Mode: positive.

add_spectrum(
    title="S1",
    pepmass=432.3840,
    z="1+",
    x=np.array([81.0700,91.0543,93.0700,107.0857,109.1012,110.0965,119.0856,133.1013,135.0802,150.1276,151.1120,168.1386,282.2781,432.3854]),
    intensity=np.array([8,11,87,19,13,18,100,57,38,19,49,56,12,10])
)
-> Ion formula C28H50NO2+; adduct and structure open. Confidence 1.00. It comes off at 11.9 min.
Peaks:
  81.0700 C6H9+
  91.0543 C7H7+
  93.0700 C7H9+
  107.0857 C8H11+
  109.1012 C8H13+
  110.0965 C7H12N+
  119.0856 C9H11+
  133.1013 C10H13+
  135.0802 C9H11O+
  150.1276 C10H16N+
  151.1120 C10H15O+
  168.1386 C10H18NO+
  432.3854 C28H50NO2+ (precursor)

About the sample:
Source given for the study: environmental samples
Instrument: Q Exactive
Study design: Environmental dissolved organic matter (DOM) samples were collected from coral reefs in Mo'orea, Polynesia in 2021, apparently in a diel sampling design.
Material: reef water dissolved organic matter
Setting: coral reef
Title: Moorea2021 Diel PearlJam Recharge
